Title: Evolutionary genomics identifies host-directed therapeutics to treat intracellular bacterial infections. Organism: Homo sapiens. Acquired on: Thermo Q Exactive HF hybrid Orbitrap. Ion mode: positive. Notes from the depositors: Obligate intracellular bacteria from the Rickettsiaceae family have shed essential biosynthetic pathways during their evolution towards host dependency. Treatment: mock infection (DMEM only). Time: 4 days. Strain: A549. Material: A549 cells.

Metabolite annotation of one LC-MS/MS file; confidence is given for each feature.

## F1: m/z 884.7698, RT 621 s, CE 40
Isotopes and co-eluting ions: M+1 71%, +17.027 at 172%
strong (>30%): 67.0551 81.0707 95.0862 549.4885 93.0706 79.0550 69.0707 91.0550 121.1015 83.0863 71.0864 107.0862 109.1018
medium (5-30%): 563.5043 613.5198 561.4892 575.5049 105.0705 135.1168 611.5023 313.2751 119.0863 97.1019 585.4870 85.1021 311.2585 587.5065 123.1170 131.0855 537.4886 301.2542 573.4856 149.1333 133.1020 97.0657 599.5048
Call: Best ion formula, uncertain: C56H102NO6+.
Peak formulas, by exact mass: 67.0551 = C5H7+; 69.0707 = C5H9+; 71.0864 = C5H11+; 79.0550 = C6H7+; 81.0707 = C6H9+; 83.0863 = C6H11+; 85.1021 = C6H13+; 91.0550 = C7H7+; 93.0706 = C7H9+; 95.0862 = C7H11+; 97.0657 = C6H9O+; 97.1019 = C7H13+; 105.0705 = C8H9+; 107.0862 = C8H11+; 109.1018 = C8H13+; 119.0863 = C9H11+; 121.1015 = C9H13+; 123.1170 = C9H15+; 131.0855 = C10H11+; 133.1020 = C10H13+; 135.1168 = C10H15+; 149.1333 = C11H17+; 301.2542 = C21H33O+; 313.2751 = C19H37O3+; 561.4892 = C36H65O4+; 575.5049 = C37H67O4+; 587.5065 = C38H67O4+; 599.5048 = C39H67O4+

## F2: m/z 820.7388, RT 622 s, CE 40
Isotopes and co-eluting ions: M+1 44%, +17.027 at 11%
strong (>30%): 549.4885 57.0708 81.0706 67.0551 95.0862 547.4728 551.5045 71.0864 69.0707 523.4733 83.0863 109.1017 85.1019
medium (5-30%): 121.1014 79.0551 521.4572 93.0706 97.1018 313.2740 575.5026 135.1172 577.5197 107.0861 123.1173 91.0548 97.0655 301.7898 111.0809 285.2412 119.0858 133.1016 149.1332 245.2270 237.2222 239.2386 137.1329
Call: [M+NH4]+ of TG 48:2, C51H94O6 (rule-based lipid annotation). Sum composition; the individual chains are not resolved.
Peak formulas, by exact mass: 57.0708 = C4H9+; 67.0551 = C5H7+; 69.0707 = C5H9+; 71.0864 = C5H11+; 79.0551 = C6H7+; 81.0706 = C6H9+; 83.0863 = C6H11+; 85.1019 = C6H13+; 91.0548 = C7H7+; 93.0706 = C7H9+; 95.0862 = C7H11+; 97.0655 = C6H9O+; 97.1018 = C7H13+; 107.0861 = C8H11+; 109.1017 = C8H13+; 111.0809 = C7H11O+; 119.0858 = C9H11+; 121.1014 = C9H13+; 123.1173 = C9H15+; 133.1016 = C10H13+; 135.1172 = C10H15+; 137.1329 = C10H17+; 149.1332 = C11H17+; 237.2222 = C16H29O+; 239.2386 = C16H31O+; 245.2270 = C18H29+; 523.4733 = C33H63O4+

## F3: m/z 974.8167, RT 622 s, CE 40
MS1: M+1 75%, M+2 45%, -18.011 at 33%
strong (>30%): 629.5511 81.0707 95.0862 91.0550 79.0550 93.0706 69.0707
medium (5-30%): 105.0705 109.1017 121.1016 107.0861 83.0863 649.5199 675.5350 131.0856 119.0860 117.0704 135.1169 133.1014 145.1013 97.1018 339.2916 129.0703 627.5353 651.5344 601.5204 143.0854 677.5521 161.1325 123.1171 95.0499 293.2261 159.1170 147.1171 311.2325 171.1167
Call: Level 3: TG 60:9 | C63H104O6 | [M+NH4]+. Sum composition; the individual chains are not resolved.
Peak formulas, by exact mass: 69.0707 = C5H9+; 79.0550 = C6H7+; 81.0707 = C6H9+; 83.0863 = C6H11+; 91.0550 = C7H7+; 93.0706 = C7H9+; 95.0499 = C6H7O+; 95.0862 = C7H11+; 97.1018 = C7H13+; 105.0705 = C8H9+; 107.0861 = C8H11+; 109.1017 = C8H13+; 117.0704 = C9H9+; 119.0860 = C9H11+; 121.1016 = C9H13+; 123.1171 = C9H15+; 129.0703 = C10H9+; 131.0856 = C10H11+; 133.1014 = C10H13+; 135.1169 = C10H15+; 145.1013 = C11H13+; 147.1171 = C11H15+; 159.1170 = C12H15+; 161.1325 = C12H17+; 339.2916 = C21H39O3+; 601.5204 = C39H69O4+; 677.5521 = C45H73O4+

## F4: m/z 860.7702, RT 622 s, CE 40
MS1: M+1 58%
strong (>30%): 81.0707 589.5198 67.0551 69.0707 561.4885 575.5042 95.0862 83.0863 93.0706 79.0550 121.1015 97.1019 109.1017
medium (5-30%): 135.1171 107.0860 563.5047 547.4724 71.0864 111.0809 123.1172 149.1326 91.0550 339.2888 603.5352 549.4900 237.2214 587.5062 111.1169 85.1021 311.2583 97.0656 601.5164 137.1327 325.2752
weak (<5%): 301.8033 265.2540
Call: Lipid: TG 51:3 (C54H98O6, [M+NH4]+).
Peak formulas, by exact mass: 67.0551 = C5H7+; 69.0707 = C5H9+; 71.0864 = C5H11+; 79.0550 = C6H7+; 81.0707 = C6H9+; 83.0863 = C6H11+; 85.1021 = C6H13+; 91.0550 = C7H7+; 93.0706 = C7H9+; 95.0862 = C7H11+; 97.0656 = C6H9O+; 97.1019 = C7H13+; 107.0860 = C8H11+; 109.1017 = C8H13+; 111.0809 = C7H11O+; 111.1169 = C8H15+; 121.1015 = C9H13+; 123.1172 = C9H15+; 135.1171 = C10H15+; 137.1327 = C10H17+; 149.1326 = C11H17+; 265.2540 = C18H33O+; 325.2752 = C20H37O3+; 549.4900 = C35H65O4+; 563.5047 = C36H67O4+; 587.5062 = C38H67O4+

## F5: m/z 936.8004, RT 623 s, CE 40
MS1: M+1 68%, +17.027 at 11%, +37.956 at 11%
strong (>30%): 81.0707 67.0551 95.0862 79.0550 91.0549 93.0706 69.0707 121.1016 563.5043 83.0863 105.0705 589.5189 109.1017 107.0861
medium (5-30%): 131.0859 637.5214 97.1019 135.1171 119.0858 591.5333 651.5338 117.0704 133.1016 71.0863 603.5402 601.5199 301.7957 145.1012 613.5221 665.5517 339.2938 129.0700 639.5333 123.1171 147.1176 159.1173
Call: Level 3: TG 57:7 | C60H102O6 | [M+NH4]+.
Peak formulas, by exact mass: 67.0551 = C5H7+; 69.0707 = C5H9+; 71.0863 = C5H11+; 79.0550 = C6H7+; 81.0707 = C6H9+; 83.0863 = C6H11+; 91.0549 = C7H7+; 93.0706 = C7H9+; 95.0862 = C7H11+; 97.1019 = C7H13+; 105.0705 = C8H9+; 107.0861 = C8H11+; 109.1017 = C8H13+; 117.0704 = C9H9+; 119.0858 = C9H11+; 121.1016 = C9H13+; 123.1171 = C9H15+; 129.0700 = C10H9+; 131.0859 = C10H11+; 133.1016 = C10H13+; 135.1171 = C10H15+; 145.1012 = C11H13+; 147.1176 = C11H15+; 159.1173 = C12H15+; 339.2938 = C24H37N+•; 603.5402 = C39H71O4+; 613.5221 = C40H69O4+; 637.5214 = C42H69O4+

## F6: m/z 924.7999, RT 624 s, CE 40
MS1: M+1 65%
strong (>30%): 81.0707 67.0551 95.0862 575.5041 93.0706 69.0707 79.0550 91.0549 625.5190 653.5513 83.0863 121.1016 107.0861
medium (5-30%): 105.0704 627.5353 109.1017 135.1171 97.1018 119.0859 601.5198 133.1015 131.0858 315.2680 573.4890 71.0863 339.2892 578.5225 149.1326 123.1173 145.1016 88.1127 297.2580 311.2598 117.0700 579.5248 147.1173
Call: Lipid: TG 56:6 (C59H102O6, [M+NH4]+).
Peak formulas, by exact mass: 67.0551 = C5H7+; 69.0707 = C5H9+; 71.0863 = C5H11+; 79.0550 = C6H7+; 81.0707 = C6H9+; 83.0863 = C6H11+; 88.1127 = C5H14N+; 91.0549 = C7H7+; 93.0706 = C7H9+; 95.0862 = C7H11+; 97.1018 = C7H13+; 105.0704 = C8H9+; 107.0861 = C8H11+; 109.1017 = C8H13+; 117.0700 = C9H9+; 119.0859 = C9H11+; 121.1016 = C9H13+; 123.1173 = C9H15+; 131.0858 = C10H11+; 133.1015 = C10H13+; 135.1171 = C10H15+; 145.1016 = C11H13+; 147.1173 = C11H15+; 149.1326 = C11H17+; 311.2598 = C19H35O3+; 573.4890 = C37H65O4+

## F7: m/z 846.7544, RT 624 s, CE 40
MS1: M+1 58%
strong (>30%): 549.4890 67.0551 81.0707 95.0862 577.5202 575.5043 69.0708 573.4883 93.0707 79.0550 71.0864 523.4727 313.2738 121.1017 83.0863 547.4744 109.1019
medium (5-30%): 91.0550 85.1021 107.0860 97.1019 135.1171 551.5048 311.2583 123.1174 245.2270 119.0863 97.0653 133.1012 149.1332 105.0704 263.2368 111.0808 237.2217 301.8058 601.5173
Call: Level 3: TG 50:3 | C53H96O6 | [M+NH4]+.
Peak formulas, by exact mass: 67.0551 = C5H7+; 69.0708 = C5H9+; 71.0864 = C5H11+; 79.0550 = C6H7+; 81.0707 = C6H9+; 83.0863 = C6H11+; 85.1021 = C6H13+; 91.0550 = C7H7+; 93.0707 = C7H9+; 95.0862 = C7H11+; 97.0653 = C6H9O+; 97.1019 = C7H13+; 105.0704 = C8H9+; 107.0860 = C8H11+; 109.1019 = C8H13+; 111.0808 = C7H11O+; 119.0863 = C9H11+; 121.1017 = C9H13+; 123.1174 = C9H15+; 133.1012 = C10H13+; 135.1171 = C10H15+; 149.1332 = C11H17+; 245.2270 = C18H29+; 547.4744 = C35H63O4+; 551.5048 = C35H67O4+

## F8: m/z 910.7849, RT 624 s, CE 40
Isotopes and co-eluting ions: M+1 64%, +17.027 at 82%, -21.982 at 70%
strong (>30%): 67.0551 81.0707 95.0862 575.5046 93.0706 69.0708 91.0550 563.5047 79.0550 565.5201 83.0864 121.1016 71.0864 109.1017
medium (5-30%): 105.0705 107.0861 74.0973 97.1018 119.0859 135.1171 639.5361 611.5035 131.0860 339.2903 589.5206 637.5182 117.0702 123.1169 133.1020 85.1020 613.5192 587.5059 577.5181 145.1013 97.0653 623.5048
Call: Ion formula C58H104NO6+; adduct and structure open. Class: Glycerolipids.
Peak formulas, by exact mass: 67.0551 = C5H7+; 69.0708 = C5H9+; 71.0864 = C5H11+; 79.0550 = C6H7+; 81.0707 = C6H9+; 83.0864 = C6H11+; 85.1020 = C6H13+; 91.0550 = C7H7+; 93.0706 = C7H9+; 95.0862 = C7H11+; 97.0653 = C6H9O+; 97.1018 = C7H13+; 105.0705 = C8H9+; 107.0861 = C8H11+; 109.1017 = C8H13+; 117.0702 = C9H9+; 119.0859 = C9H11+; 121.1016 = C9H13+; 123.1169 = C9H15+; 131.0860 = C10H11+; 133.1020 = C10H13+; 135.1171 = C10H15+; 145.1013 = C11H13+; 339.2903 = C21H39O3+; 563.5047 = C36H67O4+; 587.5059 = C38H67O4+; 589.5206 = C38H69O4+; 623.5048 = C41H67O4+; 639.5361 = C42H71O4+

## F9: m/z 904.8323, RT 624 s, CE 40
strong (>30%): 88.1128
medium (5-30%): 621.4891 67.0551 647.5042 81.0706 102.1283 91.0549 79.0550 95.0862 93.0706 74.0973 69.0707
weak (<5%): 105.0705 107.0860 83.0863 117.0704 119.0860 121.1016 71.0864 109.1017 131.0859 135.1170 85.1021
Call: Ion formula C57H110NO6+; adduct and structure open. Class: Glycerolipids.
Peak formulas, by exact mass: 67.0551 = C5H7+; 69.0707 = C5H9+; 79.0550 = C6H7+; 81.0706 = C6H9+; 91.0549 = C7H7+; 93.0706 = C7H9+; 95.0862 = C7H11+; 105.0705 = C8H9+; 107.0860 = C8H11+

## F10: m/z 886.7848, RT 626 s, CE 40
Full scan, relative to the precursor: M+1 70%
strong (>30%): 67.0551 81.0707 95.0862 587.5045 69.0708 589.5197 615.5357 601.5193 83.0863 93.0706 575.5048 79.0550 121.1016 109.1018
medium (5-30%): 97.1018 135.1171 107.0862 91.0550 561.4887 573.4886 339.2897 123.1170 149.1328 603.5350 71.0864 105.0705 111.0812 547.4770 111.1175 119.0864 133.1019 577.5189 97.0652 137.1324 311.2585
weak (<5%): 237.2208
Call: [M+NH4]+ of TG 53:4, C56H100O6 (rule-based lipid annotation).
Peak formulas, by exact mass: 67.0551 = C5H7+; 69.0708 = C5H9+; 71.0864 = C5H11+; 79.0550 = C6H7+; 81.0707 = C6H9+; 83.0863 = C6H11+; 91.0550 = C7H7+; 93.0706 = C7H9+; 95.0862 = C7H11+; 97.0652 = C6H9O+; 97.1018 = C7H13+; 105.0705 = C8H9+; 107.0862 = C8H11+; 109.1018 = C8H13+; 111.0812 = C7H11O+; 111.1175 = C8H15+; 119.0864 = C9H11+; 121.1016 = C9H13+; 123.1170 = C9H15+; 133.1019 = C10H13+; 135.1171 = C10H15+; 137.1324 = C10H17+; 149.1328 = C11H17+; 547.4770 = C35H63O4+; 575.5048 = C37H67O4+

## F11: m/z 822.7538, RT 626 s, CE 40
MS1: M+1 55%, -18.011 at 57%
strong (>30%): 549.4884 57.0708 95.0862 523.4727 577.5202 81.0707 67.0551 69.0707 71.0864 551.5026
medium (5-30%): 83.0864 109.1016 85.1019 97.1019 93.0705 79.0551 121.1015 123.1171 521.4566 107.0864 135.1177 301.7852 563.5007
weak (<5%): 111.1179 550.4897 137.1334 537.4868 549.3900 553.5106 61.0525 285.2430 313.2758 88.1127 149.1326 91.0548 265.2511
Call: triacylglycerol; TG 48:1; C51H96O6; [M+NH4]+.
Peak formulas, by exact mass: 57.0708 = C4H9+; 67.0551 = C5H7+; 69.0707 = C5H9+; 71.0864 = C5H11+; 79.0551 = C6H7+; 81.0707 = C6H9+; 83.0864 = C6H11+; 85.1019 = C6H13+; 93.0705 = C7H9+; 95.0862 = C7H11+; 97.1019 = C7H13+; 107.0864 = C8H11+; 109.1016 = C8H13+; 111.1179 = C8H15+; 121.1015 = C9H13+; 123.1171 = C9H15+; 135.1177 = C10H15+

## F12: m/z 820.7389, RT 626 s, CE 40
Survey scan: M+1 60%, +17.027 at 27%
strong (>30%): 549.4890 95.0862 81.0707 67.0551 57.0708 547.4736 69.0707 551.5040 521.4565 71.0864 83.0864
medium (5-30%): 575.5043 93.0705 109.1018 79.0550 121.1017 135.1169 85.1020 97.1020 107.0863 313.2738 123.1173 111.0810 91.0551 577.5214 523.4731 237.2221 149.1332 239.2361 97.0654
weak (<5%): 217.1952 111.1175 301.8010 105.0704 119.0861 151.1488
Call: triacylglycerol; TG 48:2; C51H94O6; [M+NH4]+.
Peak formulas, by exact mass: 57.0708 = C4H9+; 67.0551 = C5H7+; 69.0707 = C5H9+; 71.0864 = C5H11+; 79.0550 = C6H7+; 81.0707 = C6H9+; 83.0864 = C6H11+; 85.1020 = C6H13+; 91.0551 = C7H7+; 93.0705 = C7H9+; 95.0862 = C7H11+; 97.0654 = C6H9O+; 97.1020 = C7H13+; 107.0863 = C8H11+; 109.1018 = C8H13+; 111.0810 = C7H11O+; 111.1175 = C8H15+; 121.1017 = C9H13+; 123.1173 = C9H15+; 135.1169 = C10H15+; 149.1332 = C11H17+; 237.2221 = C16H29O+; 547.4736 = C35H63O4+; 549.4890 = C35H65O4+; 577.5214 = C37H69O4+

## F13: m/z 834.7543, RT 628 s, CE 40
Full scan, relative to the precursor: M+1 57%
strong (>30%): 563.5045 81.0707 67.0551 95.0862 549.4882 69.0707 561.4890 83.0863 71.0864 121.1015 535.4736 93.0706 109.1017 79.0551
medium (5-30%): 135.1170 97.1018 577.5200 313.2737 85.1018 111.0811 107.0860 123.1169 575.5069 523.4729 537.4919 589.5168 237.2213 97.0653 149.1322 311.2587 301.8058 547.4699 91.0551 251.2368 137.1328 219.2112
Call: Lipid: TG 49:2 (C52H96O6, [M+NH4]+).
Peak formulas, by exact mass: 67.0551 = C5H7+; 69.0707 = C5H9+; 71.0864 = C5H11+; 79.0551 = C6H7+; 81.0707 = C6H9+; 83.0863 = C6H11+; 85.1018 = C6H13+; 91.0551 = C7H7+; 93.0706 = C7H9+; 95.0862 = C7H11+; 97.0653 = C6H9O+; 97.1018 = C7H13+; 107.0860 = C8H11+; 109.1017 = C8H13+; 111.0811 = C7H11O+; 121.1015 = C9H13+; 123.1169 = C9H15+; 135.1170 = C10H15+; 137.1328 = C10H17+; 219.2112 = C16H27+; 535.4736 = C34H63O4+; 537.4919 = C34H65O4+; 575.5069 = C37H67O4+

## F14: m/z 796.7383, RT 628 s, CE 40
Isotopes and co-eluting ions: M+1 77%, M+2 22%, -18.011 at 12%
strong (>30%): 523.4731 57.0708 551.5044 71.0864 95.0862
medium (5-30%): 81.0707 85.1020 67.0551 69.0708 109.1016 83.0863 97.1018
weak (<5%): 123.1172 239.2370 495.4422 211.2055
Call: Lipid: TG 46:0 (C49H94O6, [M+NH4]+).
Peak formulas, by exact mass: 57.0708 = C4H9+; 67.0551 = C5H7+; 69.0708 = C5H9+; 71.0864 = C5H11+; 81.0707 = C6H9+; 83.0863 = C6H11+; 85.1020 = C6H13+; 95.0862 = C7H11+; 97.1018 = C7H13+; 109.1016 = C8H13+; 123.1172 = C9H15+

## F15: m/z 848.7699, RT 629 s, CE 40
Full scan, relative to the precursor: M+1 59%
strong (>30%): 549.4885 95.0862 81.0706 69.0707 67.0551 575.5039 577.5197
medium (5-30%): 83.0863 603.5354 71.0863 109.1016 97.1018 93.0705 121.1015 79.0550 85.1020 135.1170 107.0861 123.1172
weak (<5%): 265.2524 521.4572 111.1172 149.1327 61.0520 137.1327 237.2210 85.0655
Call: Level 3: TG 50:2 | C53H98O6 | [M+NH4]+.
Peak formulas, by exact mass: 67.0551 = C5H7+; 69.0707 = C5H9+; 71.0863 = C5H11+; 79.0550 = C6H7+; 81.0706 = C6H9+; 83.0863 = C6H11+; 85.1020 = C6H13+; 93.0705 = C7H9+; 95.0862 = C7H11+; 97.1018 = C7H13+; 107.0861 = C8H11+; 109.1016 = C8H13+; 121.1015 = C9H13+; 123.1172 = C9H15+; 135.1170 = C10H15+

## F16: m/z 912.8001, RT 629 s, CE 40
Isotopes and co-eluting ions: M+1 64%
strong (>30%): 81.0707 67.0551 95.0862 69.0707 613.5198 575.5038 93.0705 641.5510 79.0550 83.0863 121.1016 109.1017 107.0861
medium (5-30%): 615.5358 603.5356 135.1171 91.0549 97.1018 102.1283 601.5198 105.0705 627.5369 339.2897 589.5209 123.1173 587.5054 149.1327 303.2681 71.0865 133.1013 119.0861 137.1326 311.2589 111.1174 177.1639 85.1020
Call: Ion formula C58H106NO6+; adduct and structure open. Class: Glycerolipids.
Peak formulas, by exact mass: 67.0551 = C5H7+; 69.0707 = C5H9+; 71.0865 = C5H11+; 79.0550 = C6H7+; 81.0707 = C6H9+; 83.0863 = C6H11+; 85.1020 = C6H13+; 91.0549 = C7H7+; 93.0705 = C7H9+; 95.0862 = C7H11+; 97.1018 = C7H13+; 105.0705 = C8H9+; 107.0861 = C8H11+; 109.1017 = C8H13+; 111.1174 = C8H15+; 119.0861 = C9H11+; 121.1016 = C9H13+; 123.1173 = C9H15+; 133.1013 = C10H13+; 135.1171 = C10H15+; 137.1326 = C10H17+; 149.1327 = C11H17+; 177.1639 = C13H21+; 311.2589 = C19H35O3+; 587.5054 = C38H67O4+; 589.5209 = C38H69O4+; 627.5369 = C41H71O4+

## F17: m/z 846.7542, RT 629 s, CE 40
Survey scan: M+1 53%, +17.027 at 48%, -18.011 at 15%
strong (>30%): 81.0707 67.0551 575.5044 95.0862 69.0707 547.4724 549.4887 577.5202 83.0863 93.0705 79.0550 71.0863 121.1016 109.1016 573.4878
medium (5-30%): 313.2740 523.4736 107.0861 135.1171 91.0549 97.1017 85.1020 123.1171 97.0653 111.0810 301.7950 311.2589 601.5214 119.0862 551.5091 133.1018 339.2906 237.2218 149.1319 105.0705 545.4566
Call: triacylglycerol; TG 50:3; C53H96O6; [M+NH4]+.
Peak formulas, by exact mass: 67.0551 = C5H7+; 69.0707 = C5H9+; 71.0863 = C5H11+; 79.0550 = C6H7+; 81.0707 = C6H9+; 83.0863 = C6H11+; 85.1020 = C6H13+; 91.0549 = C7H7+; 93.0705 = C7H9+; 95.0862 = C7H11+; 97.0653 = C6H9O+; 97.1017 = C7H13+; 105.0705 = C8H9+; 107.0861 = C8H11+; 109.1016 = C8H13+; 111.0810 = C7H11O+; 119.0862 = C9H11+; 121.1016 = C9H13+; 123.1171 = C9H15+; 133.1018 = C10H13+; 135.1171 = C10H15+; 237.2218 = C16H29O+; 311.2589 = C19H35O3+; 339.2906 = C21H39O3+; 523.4736 = C33H63O4+; 601.5214 = C39H69O4+

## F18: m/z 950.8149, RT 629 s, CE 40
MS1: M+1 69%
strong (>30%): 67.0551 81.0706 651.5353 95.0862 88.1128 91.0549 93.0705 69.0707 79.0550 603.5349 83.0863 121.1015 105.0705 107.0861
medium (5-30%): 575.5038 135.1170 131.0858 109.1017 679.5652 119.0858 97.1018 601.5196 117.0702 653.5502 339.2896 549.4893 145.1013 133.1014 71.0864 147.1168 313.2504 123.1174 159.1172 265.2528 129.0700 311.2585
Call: Ion formula C61H108NO6+; adduct and structure open. Class: Glycerolipids.
Peak formulas, by exact mass: 67.0551 = C5H7+; 69.0707 = C5H9+; 71.0864 = C5H11+; 79.0550 = C6H7+; 81.0706 = C6H9+; 83.0863 = C6H11+; 91.0549 = C7H7+; 93.0705 = C7H9+; 95.0862 = C7H11+; 97.1018 = C7H13+; 105.0705 = C8H9+; 107.0861 = C8H11+; 109.1017 = C8H13+; 117.0702 = C9H9+; 119.0858 = C9H11+; 121.1015 = C9H13+; 123.1174 = C9H15+; 129.0700 = C10H9+; 131.0858 = C10H11+; 133.1014 = C10H13+; 135.1170 = C10H15+; 145.1013 = C11H13+; 147.1168 = C11H15+; 159.1172 = C12H15+; 549.4893 = C35H65O4+
